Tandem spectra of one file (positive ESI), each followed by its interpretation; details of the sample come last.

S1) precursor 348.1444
87.0439/16 C4H7O2+
91.0536/22 C7H7+
114.1019/8
119.0487/26 C8H7O+
120.0805/16 C8H10N+
134.0962/3
137.0587/100
138.0625/10
164.0701/18
165.0743/3
166.0855/5 C9H12NO2+ (loss of C9H10O4)
178.0860/17 C10H12NO2+ (loss of C8H10O4)
179.0922/3
180.1025/3
192.0648/3
192.1015/4
206.1165/23 C12H16NO2+ (loss of C6H6O4)
207.1219/3
250.1069/12 C13H16NO4+ (loss of C5H6O2)
251.1136/4
252.1226/3
264.1227/24 C14H18NO4+ (loss of C4H4O2)
265.1280/5
266.1377/4
267.1476/13
268.1541/3
279.1147/5
283.1435/4
293.1287/4
299.1748/4
311.1387/15
312.1360/3
325.1541/5
329.1495/11
337.1180/9
343.1650/9
Call: The ion is C18H22NO6+. Retention time: 3.5 min.

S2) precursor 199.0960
79.0540/20 C6H7+ (loss of C4H8O4)
81.0714/4
91.0538/51 C7H7+ (loss of C3H8O4)
92.0581/6
93.0702/21 C7H9+ (loss of C3H6O4)
97.0638/10 C6H9O+ (loss of C4H6O3)
103.0553/5
105.0440/5
105.0691/42 C8H9+ (loss of C2H6O4)
106.0731/5
107.0479/12 C7H7O+ (loss of C3H8O3)
107.0846/78 C8H11+ (loss of C2H4O4)
108.0858/5
109.0640/4 C7H9O+ (loss of C3H6O3)
111.0799/11 C7H11O+ (loss of C3H4O3)
115.0539/18 C9H7+ (loss of CH8O4)
116.0533/3
117.0711/8
119.0606/8
120.0547/5
121.0631/12 C8H9O+ (loss of C2H6O3)
125.0598/5
133.0660/8
135.0798/100 C9H11O+ (loss of CH2O2 + H2O)
136.0837/14
139.0758/5
153.0931/5
181.0843/6 C10H13O3+ (loss of H2O)
Call: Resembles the [M+H]+ spectrum of Loliolide (CC1(C)CC(O)CC2(C)OC(=O)C=C12, m/z 197.1172); the precursor differs by +O -CH2. Ion C10H15O4+, neutral C10H14O4. Treat the relationship as a lead only. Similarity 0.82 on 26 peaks. Retention time: 3.6 min.

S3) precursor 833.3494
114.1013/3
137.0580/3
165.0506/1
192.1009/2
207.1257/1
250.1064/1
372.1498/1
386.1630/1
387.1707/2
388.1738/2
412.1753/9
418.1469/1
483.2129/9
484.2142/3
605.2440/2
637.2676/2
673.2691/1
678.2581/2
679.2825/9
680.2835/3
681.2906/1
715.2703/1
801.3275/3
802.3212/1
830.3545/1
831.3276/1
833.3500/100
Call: No annotation. Retention time: 4.7 min.

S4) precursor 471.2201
101.0592/1
111.0435/5 C6H7O2+
129.0537/3 C6H9O3+
137.0592/3
169.0859/2 C9H13O3+
170.0874/1
187.0956/4 C9H15O4+
188.1011/1
191.0663/1
227.0880/29 C9H16NaO5+
228.0918/3
245.1378/18 C12H21O5+
246.1406/3
267.1204/19
268.1233/2
413.1771/1
471.2197/100 precursor
Call: Likely formula C21H36O10 ([M+Na]+, ion C21H36NaO10+). Retention time: 5.0 min.

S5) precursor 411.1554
118.0662/3
130.0626/4
137.0611/3
143.0735/2
144.0798/9 C10H10N+
146.0592/43 C9H8NO+
147.0644/5
150.0558/3
164.0703/22
165.0766/5
169.0741/5
170.0591/2
182.0808/4
188.0703/58 C11H10NO2+
189.0741/11
218.0944/3
222.0753/4 C11H12NO4+ (loss of C11H11NO2)
246.0932/2
247.1237/3
265.1032/3
275.1198/4
279.1100/3
291.1105/9 C18H15N2O2+ (loss of C4H8O4)
292.1165/4
293.1263/3
305.1292/10
307.1425/3
319.1083/4
337.1176/100 C19H17N2O4+ (loss of C3H6O2)
338.1223/20
339.1256/5
351.1335/79 C20H19N2O4+ (loss of C2H4O2)
352.1386/19
353.1389/4
377.2258/3
411.1582/3
Call: The ion is C22H23N2O6+. Retention time: 5.1 min.

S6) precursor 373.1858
83.0489/17 C5H7O+
95.0847/3
101.0587/38 C5H9O2+
102.0609/3
111.0432/76 C6H7O2+
112.0485/5
123.0814/4
127.0738/2
129.0542/41 C6H9O3+
130.0567/2
137.0574/3
141.0906/5 C8H13O2+
147.0633/3
169.0837/13
170.0873/3
187.0958/100 C9H15O4+ (loss of C9H14O4)
188.0997/11
227.1272/8 C12H19O4+ (loss of C6H10O4)
245.1376/20 C12H21O5+ (loss of C6H8O3)
373.1875/13 precursor
Call: The ion is C18H29O8+. Retention time: 5.8 min.

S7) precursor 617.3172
83.0492/2
101.0591/7 C5H9O2+
111.0430/43 C6H7O2+
129.0533/17 C6H9O3+
141.0902/4
147.0651/3
169.0850/45 C9H13O3+
170.0896/4
187.0959/100 C9H15O4+
188.0975/7
227.1275/54 C12H19O4+
228.1321/6
245.1377/48 C12H21O5+
246.1429/7
289.9455/2
331.9525/4
351.9582/3
353.9545/2
355.1776/3
373.1844/35 C18H29O8+
374.1887/6
393.9723/10
413.2161/10 C21H33O8+
413.9752/6
415.9730/5
431.2275/12 C21H35O9+ (loss of C9H14O4)
455.9856/8
457.9831/4
475.9926/9
477.9881/17
540.0056/38
558.0153/16
559.2722/17 C27H43O12+ (loss of C3H6O)
560.2776/4
617.3163/29 precursor
Call: The ion is C30H49O13+. Retention time: 5.9 min.

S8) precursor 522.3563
104.1073/23 C5H14NO+
124.9992/11 C2H6O4P+
184.0728/100 C5H15NO4P+
185.0765/5
258.1098/5
339.2880/6 C21H39O3+ (loss of C5H14NO4P)
504.3438/9 C26H51NO6P+ (loss of H2O)
522.3581/20 precursor
Call: LPC 18:1, C26H52NO7P, [M+H]+; lysophosphatidylcholine by its class-specific fragments. Retention time: 7.2 min.

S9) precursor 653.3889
169.0454/4 C6H10NaO4+
227.0892/5
241.2150/9 C15H29O2+
245.1366/2 C12H21O5+
267.1189/3 C12H20NaO5+
409.2538/10
413.1777/31
414.1809/6
449.2846/6
453.2064/5 C21H34NaO9+
653.3879/100 precursor
Call: Likely formula C33H58O11 ([M+Na]+, ion C33H58NaO11+). Retention time: 8.8 min.

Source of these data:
Source given for the study: food metagenome
Instrument: maXis
Run details: extract: ethanol-water (19:1); food source: plant; method: C18 reverse phase, positive ESI, maXis Impact HD; material: tomato cherry tomato sauce
Data set: GFOP - Food - Italy - Italy plate2
